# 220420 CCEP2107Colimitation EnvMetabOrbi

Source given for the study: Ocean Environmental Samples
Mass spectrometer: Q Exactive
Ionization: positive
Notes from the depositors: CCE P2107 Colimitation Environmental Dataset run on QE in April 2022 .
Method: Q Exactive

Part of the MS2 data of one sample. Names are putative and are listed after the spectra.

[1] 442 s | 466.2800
84.045 (100, C4H6NO+), 102.055 (176, C4H8NO2+), 107.086 (101, C8H11+), 109.065 (117, C7H9O+), 119.086 (120, C9H11+), 124.076 (113, C7H10NO+), 135.081 (95, C9H11O+), 147.081 (91, C10H11O+), 149.096 (105, C10H13O+), 367.191 (115, C23H27O4+ (loss of C2H13NO3)), 371.187 (110), 385.202 (185, C23H29O5+ (loss of C2H11NO2)), 403.216 (106), 413.193 (181), 431.209 (301), 448.270 (999, C25H38NO6+ (loss of H2O)), 449.223 (182), 466.282 (773, C25H40NO7+ precursor)
[2] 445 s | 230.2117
81.070 (280, C6H9+ (loss of C7H19NO2)), 83.086 (319, C6H11+ (loss of C7H17NO2)), 93.070 (157, C7H9+ (loss of C6H19NO2)), 95.086 (431, C7H11+ (loss of C6H17NO2)), 97.065 (197, C6H9O+ (loss of C7H19NO)), 97.101 (448, C7H13+ (loss of C6H15NO2)), 107.086 (231, C8H11+ (loss of C5H17NO2)), 109.101 (155, C8H13+ (loss of C5H15NO2)), 111.081 (174, C7H11O+ (loss of C6H17NO)), 111.117 (134, C8H15+ (loss of C5H13NO2)), 121.101 (430, C9H13+ (loss of C4H15NO2)), 125.096 (188, C8H13O+ (loss of C5H15NO)), 135.117 (318, C10H15+ (loss of C3H13NO2)), 139.112 (176), 177.164 (999, C13H21+ (loss of 2 H2O + NH3)), 195.174 (565, C13H23O+ (loss of H2O + NH3)), 212.201 (286, C13H26NO+ (loss of H2O)), 230.212 (159, C13H28NO2+ precursor)
[3] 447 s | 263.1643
81.070 (33, C6H9+ (loss of C10H14O3)), 105.070 (34, C8H9+ (loss of C8H14O3)), 107.086 (33, C8H11+ (loss of C8H12O3)), 119.086 (65, C9H11+ (loss of C7H12O3)), 133.101 (62, C10H13+ (loss of C6H10O3)), 135.080 (46, C9H11O+ (loss of C7H12O2)), 147.081 (111, C10H11O+ (loss of C6H12O2)), 157.101 (41, C12H13+ (loss of C4H10O3)), 159.117 (57, C12H15+ (loss of C4H8O3)), 161.096 (101, C11H13O+ (loss of C5H10O2)), 185.133 (47, C14H17+ (loss of C2H6O3)), 189.091 (82, C12H13O2+ (loss of C4H10O)), 203.143 (95, C14H19O+ (loss of C2H4O2)), 207.102 (82, C12H15O3+ (loss of C4H8)), 227.143 (32, C16H19O+ (loss of 2 H2O)), 245.117 (42), 245.154 (110, C16H21O2+ (loss of H2O)), 263.164 (999, C16H23O3+ precursor)

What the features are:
1 (466.2800): Composition C25H40NO7+; not identified further. Estimated probability 0.97.
2 (230.2117): Composition C13H28NO2+; not identified further. Class: Fatty Acyls.
3 (263.1643): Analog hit: artemisinin | CC1CCC2C(C)C(=O)OC3OC4(C)CCC1C32OO4 | [M+H-H2O]+ | delta -1.9793 | +CH2 -O. Ion formula C16H23O3+. The formula is firmer than the structure.
